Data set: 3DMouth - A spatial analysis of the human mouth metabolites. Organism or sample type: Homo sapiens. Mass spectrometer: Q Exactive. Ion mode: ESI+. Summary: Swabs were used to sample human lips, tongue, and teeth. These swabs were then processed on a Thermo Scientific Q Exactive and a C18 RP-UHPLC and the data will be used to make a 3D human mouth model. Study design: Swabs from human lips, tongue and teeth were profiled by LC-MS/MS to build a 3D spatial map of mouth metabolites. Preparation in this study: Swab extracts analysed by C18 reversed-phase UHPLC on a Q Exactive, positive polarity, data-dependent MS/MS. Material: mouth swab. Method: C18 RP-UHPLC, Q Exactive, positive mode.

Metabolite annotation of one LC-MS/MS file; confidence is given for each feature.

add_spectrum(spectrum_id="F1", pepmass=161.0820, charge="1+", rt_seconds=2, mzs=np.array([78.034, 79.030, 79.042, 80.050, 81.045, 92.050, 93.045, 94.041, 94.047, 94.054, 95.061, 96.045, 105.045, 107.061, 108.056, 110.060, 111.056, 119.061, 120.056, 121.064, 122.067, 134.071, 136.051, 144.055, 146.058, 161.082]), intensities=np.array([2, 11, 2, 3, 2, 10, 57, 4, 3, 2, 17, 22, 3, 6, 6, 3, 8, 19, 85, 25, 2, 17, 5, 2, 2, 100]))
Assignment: Composition C8H9N4+; not identified further.
Peaks:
m/z 161.082 C8H9N4+ precursor
m/z 134.071 C7H8N3+
m/z 121.064 C6H7N3+•
m/z 120.056 C6H6N3+
m/z 119.061 C7H7N2+
m/z 108.056 C5H6N3+
m/z 107.061 C6H7N2+
m/z 95.061 C5H7N2+
m/z 94.041 C4H4N3+
m/z 93.045 C5H5N2+
m/z 92.050 C6H6N+
m/z 79.030 C4H3N2+

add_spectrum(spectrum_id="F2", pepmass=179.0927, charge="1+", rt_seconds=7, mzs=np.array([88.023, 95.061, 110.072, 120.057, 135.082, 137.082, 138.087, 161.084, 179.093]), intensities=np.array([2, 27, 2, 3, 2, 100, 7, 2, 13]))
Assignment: Composition C8H11N4O+; not identified further.
Peaks:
m/z 179.093 C8H11N4O+ precursor
m/z 137.082 C6H9N4+
m/z 95.061 C5H7N2+

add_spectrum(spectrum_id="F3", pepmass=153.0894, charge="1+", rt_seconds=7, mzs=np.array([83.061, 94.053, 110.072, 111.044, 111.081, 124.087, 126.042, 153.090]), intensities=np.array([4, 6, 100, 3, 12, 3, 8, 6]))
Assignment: No confident match or formula.

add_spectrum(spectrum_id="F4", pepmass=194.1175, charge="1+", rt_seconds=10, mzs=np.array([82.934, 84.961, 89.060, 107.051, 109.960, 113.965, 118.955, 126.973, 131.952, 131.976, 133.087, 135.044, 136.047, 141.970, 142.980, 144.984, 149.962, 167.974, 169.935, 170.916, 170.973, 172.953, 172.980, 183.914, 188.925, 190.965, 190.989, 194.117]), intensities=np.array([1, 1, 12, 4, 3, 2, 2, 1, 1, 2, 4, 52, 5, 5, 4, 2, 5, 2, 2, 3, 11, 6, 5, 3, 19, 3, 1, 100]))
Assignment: Composition C11H16NO2+; not identified further.
Peaks:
m/z 194.117 C11H16NO2+ precursor
m/z 135.044 C8H7O2+

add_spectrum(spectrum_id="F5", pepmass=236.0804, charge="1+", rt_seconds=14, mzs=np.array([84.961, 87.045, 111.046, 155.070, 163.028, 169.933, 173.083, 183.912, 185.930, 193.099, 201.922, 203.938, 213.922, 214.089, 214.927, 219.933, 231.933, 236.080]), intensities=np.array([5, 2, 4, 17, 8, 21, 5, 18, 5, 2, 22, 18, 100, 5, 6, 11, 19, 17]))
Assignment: Unknown.

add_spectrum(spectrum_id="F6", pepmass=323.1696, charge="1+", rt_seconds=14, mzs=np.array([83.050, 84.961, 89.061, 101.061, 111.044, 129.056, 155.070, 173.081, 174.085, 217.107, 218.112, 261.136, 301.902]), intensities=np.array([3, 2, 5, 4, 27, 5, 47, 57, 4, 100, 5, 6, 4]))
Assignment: Composition C14H27O8+; not identified further. Class: Fatty Acyls.
Peaks:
m/z 217.107 C10H17O5+
m/z 173.081 C8H13O4+
m/z 129.056 C6H9O3+
m/z 111.044 C6H7O2+
m/z 101.061 C5H9O2+
m/z 89.061 C4H9O2+

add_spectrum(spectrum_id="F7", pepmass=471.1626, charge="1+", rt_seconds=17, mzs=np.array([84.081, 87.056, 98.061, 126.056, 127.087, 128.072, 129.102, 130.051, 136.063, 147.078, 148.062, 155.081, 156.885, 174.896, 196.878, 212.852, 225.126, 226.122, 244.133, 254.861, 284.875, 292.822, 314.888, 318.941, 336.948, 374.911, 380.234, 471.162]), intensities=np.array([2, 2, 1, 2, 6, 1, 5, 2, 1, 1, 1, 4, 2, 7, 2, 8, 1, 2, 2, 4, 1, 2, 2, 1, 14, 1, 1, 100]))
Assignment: No annotation.

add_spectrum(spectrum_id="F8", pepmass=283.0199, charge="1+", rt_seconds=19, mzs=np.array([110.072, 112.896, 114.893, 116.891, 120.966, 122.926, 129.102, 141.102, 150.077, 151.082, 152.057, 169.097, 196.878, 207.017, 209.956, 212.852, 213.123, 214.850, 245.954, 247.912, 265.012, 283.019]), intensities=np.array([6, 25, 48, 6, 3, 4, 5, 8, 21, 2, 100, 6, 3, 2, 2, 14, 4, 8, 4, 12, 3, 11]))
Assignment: Unassigned.

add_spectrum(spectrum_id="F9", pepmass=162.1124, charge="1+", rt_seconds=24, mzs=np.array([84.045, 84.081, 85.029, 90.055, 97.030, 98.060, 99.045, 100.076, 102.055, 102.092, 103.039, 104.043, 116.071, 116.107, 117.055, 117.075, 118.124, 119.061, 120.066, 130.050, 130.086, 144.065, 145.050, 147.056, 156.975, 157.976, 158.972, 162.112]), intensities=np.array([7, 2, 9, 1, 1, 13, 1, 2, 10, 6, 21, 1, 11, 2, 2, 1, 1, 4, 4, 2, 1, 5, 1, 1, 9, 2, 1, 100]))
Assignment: Composition C7H16NO3+; not identified further.
Peaks:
m/z 162.112 C7H16NO3+ precursor
m/z 130.086 C6H12NO2+
m/z 120.066 C4H10NO3+
m/z 118.124 C6H16NO+
m/z 117.055 C5H9O3+
m/z 116.107 C6H14NO+
m/z 116.071 C5H10NO2+
m/z 103.039 C4H7O3+
m/z 102.092 C5H12NO+
m/z 102.055 C4H8NO2+
m/z 100.076 C5H10NO+
m/z 98.060 C5H8NO+
m/z 90.055 C3H8NO2+
m/z 85.029 C4H5O2+
m/z 84.081 C5H10N+
m/z 84.045 C4H6NO+

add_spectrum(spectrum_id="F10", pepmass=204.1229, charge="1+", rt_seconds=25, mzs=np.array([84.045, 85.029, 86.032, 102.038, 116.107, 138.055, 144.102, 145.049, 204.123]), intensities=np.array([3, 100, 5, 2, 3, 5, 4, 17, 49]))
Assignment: Composition C9H18NO4+; not identified further.
Peaks:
m/z 204.123 C9H18NO4+ precursor
m/z 145.049 C6H9O4+
m/z 144.102 C7H14NO2+
m/z 138.055 C7H8NO2+
m/z 85.029 C4H5O2+

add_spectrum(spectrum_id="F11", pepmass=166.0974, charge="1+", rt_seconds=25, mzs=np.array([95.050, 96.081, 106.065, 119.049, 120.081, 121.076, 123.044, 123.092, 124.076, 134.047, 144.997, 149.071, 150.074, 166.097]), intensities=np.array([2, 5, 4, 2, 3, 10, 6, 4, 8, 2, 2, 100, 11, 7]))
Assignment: Likely formula C8H11N3O ([M+H]+, ion C8H12N3O+).
Peaks:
m/z 166.097 C8H12N3O+ precursor
m/z 149.071 C8H9N2O+
m/z 124.076 C7H10NO+
m/z 121.076 C7H9N2+
m/z 106.065 C7H8N+
m/z 96.081 C6H10N+
Structure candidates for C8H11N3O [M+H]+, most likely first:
0.25 (3-amino-4-methylphenyl)urea, Cc1ccc(NC(N)=O)cc1N
0.11 (5-amino-2-methylphenyl)urea, Cc1ccc(N)cc1NC(N)=O
0.03 (3-amino-2-methylphenyl)urea, Cc1c(N)cccc1NC(N)=O
0.61 none of these

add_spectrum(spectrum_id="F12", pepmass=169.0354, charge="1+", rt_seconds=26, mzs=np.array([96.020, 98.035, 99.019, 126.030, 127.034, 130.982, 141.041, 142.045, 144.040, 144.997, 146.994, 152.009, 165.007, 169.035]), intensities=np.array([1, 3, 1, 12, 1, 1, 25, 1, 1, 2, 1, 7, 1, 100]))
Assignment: [M+H]+ of Uric acid (C5H4N4O3); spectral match. [nH]1c(=O)[nH]c2c(=O)[nH]c(=O)[nH]c12. (Imidazopyrimidines).
Peaks:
m/z 169.035 C5H5N4O3+ precursor
m/z 141.041 C4H5N4O2+
m/z 126.030 C4H4N3O2+
m/z 99.019 C3H3N2O2+
m/z 98.035 C3H4N3O+
m/z 96.020 C3H2N3O+

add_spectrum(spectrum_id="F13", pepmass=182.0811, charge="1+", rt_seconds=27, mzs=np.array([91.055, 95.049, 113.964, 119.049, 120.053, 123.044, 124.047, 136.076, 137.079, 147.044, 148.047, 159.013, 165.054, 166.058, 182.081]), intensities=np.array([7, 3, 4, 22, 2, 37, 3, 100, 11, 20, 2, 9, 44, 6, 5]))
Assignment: [M+H]+ of Tyrosine (C9H11NO3); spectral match. NC(Cc1ccc(O)cc1)C(=O)O. (Organic acids and derivatives > Carboxylic acids and derivatives).
Peaks:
m/z 182.081 C9H12NO3+ precursor
m/z 165.054 C9H9O3+
m/z 147.044 C9H7O2+
m/z 136.076 C8H10NO+
m/z 123.044 C7H7O2+
m/z 119.049 C8H7O+
m/z 95.049 C6H7O+
m/z 91.055 C7H7+

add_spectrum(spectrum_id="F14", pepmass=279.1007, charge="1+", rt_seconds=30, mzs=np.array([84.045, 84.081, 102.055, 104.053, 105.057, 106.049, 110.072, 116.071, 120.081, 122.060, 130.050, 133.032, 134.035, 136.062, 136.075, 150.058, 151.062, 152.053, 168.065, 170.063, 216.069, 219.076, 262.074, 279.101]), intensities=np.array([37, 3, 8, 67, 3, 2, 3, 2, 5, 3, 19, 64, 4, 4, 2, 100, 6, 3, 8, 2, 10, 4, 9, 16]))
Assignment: Putatively gamma-Glutamylmethionine (C10H18N2O5S, [M+H]+): CSCCC(N=C(O)CCC(N)C(=O)O)C(=O)O.
Peaks:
m/z 279.101 C10H19N2O5S+ precursor
m/z 262.074 C10H16NO5S+
m/z 216.069 C9H14NO3S+
m/z 170.063 C8H12NOS+
m/z 168.065 C8H10NO3+
m/z 150.058 C5H12NO2S+
m/z 133.032 C5H9O2S+
m/z 130.050 C5H8NO3+
m/z 122.060 C7H8NO+
m/z 104.053 C4H10NS+
m/z 102.055 C4H8NO2+
m/z 84.045 C4H6NO+

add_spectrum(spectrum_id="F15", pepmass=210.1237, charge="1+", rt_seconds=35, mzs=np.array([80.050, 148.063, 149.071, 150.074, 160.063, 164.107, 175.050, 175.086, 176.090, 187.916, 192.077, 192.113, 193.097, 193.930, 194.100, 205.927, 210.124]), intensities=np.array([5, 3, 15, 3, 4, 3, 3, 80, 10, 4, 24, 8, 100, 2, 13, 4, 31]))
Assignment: Likely formula C10H15N3O2 ([M+H]+, ion C10H16N3O2+). Class: Benzene and substituted derivatives.
Peaks:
m/z 210.124 C10H16N3O2+ precursor
m/z 193.097 C10H13N2O2+
m/z 192.113 C10H14N3O+
m/z 175.086 C10H11N2O+
m/z 149.071 C8H9N2O+
m/z 80.050 C5H6N+

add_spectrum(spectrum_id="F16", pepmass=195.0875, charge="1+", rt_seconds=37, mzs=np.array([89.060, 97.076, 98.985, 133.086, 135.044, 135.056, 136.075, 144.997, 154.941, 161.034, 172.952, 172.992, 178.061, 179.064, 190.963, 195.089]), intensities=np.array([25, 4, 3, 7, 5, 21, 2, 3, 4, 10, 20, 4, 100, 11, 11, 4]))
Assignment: Composition C8H11N4O2+; not identified further.
Peaks:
m/z 195.089 C8H11N4O2+ precursor
m/z 178.061 C8H8N3O2+
m/z 135.056 C7H7N2O+
Structure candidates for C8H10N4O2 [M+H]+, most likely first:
0.38 [3-(carbamoylamino)phenyl]urea, NC(=O)Nc1cccc(NC(N)=O)c1
0.04 3-(2-carbamoylhydrazinyl)benzamide, NC(=O)NNc1cccc(C(N)=O)c1
0.58 none of these

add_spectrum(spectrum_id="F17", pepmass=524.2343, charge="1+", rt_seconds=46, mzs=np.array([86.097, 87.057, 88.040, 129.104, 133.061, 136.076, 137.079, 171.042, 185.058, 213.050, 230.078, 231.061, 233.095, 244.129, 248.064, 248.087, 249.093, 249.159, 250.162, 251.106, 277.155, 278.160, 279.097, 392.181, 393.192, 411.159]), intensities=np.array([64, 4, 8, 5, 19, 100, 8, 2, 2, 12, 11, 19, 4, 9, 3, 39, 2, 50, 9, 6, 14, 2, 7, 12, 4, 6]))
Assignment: Likely formula C23H33N5O9 ([M+H]+, ion C23H34N5O9+). Class: Polypeptides.
Peaks:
m/z 279.097 C13H15N2O5+
m/z 277.155 C15H21N2O3+
m/z 249.159 C14H21N2O2+
m/z 248.087 C8H14N3O6+
m/z 244.129 C10H18N3O4+
m/z 231.061 C8H11N2O6+
m/z 230.078 C8H12N3O5+
m/z 213.050 C8H9N2O5+
m/z 136.076 C8H10NO+
m/z 133.061 C4H9N2O3+
m/z 88.040 C3H6NO2+
m/z 86.097 C5H12N+

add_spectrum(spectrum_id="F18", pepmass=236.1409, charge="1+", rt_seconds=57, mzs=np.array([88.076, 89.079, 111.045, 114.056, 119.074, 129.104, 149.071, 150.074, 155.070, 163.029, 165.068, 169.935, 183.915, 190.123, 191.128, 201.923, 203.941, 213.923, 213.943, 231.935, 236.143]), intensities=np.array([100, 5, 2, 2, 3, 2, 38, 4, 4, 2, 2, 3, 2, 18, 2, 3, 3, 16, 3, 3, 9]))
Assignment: Likely formula C12H17N3O2 ([M+H]+, ion C12H18N3O2+).
Peaks:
m/z 236.143 C12H18N3O2+ precursor
m/z 149.071 C8H9N2O+
m/z 88.076 C4H10NO+
Structure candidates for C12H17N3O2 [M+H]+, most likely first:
0.23 N-(3-amino-4-methylphenyl)morpholine-4-carboxamide, Cc1ccc(NC(=O)N2CCOCC2)cc1N
0.05 N-(5-amino-2-methylphenyl)morpholine-4-carboxamide, Cc1ccc(N)cc1NC(=O)N1CCOCC1
0.72 none of these

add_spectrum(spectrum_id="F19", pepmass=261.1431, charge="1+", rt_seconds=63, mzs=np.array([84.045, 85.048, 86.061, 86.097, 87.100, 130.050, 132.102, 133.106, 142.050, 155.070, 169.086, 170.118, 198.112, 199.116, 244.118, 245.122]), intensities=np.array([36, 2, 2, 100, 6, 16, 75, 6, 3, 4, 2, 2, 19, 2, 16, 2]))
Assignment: Putatively gamma-Glutamylleucine (C11H20N2O5, [M+H]+): CC(C)CC(N=C(O)CCC(N)C(=O)O)C(=O)O Isomers are not excluded.
Peaks:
m/z 244.118 C11H18NO5+
m/z 198.112 C10H16NO3+
m/z 170.118 C9H16NO2+
m/z 169.086 C9H13O3+
m/z 142.050 C6H8NO3+
m/z 132.102 C6H14NO2+
m/z 130.050 C5H8NO3+
m/z 86.097 C5H12N+
m/z 86.061 C4H8NO+
m/z 84.045 C4H6NO+

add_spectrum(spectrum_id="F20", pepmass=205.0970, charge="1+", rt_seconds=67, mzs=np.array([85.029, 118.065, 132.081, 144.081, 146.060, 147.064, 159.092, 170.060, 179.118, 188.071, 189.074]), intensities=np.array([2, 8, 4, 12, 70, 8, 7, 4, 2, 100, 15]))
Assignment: Neutral formula C11H12N2O2 ([M+H]+); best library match Tryptophan, SMILES NC(Cc1c[nH]c2ccccc12)C(=O)O. The isomer O=C(O)CNCc1c[nH]c2ccccc12 fits about as well.
Peaks:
m/z 188.071 C11H10NO2+
m/z 170.060 C11H8NO+
m/z 159.092 C10H11N2+
m/z 146.060 C9H8NO+
m/z 144.081 C10H10N+
m/z 132.081 C9H10N+
m/z 118.065 C8H8N+
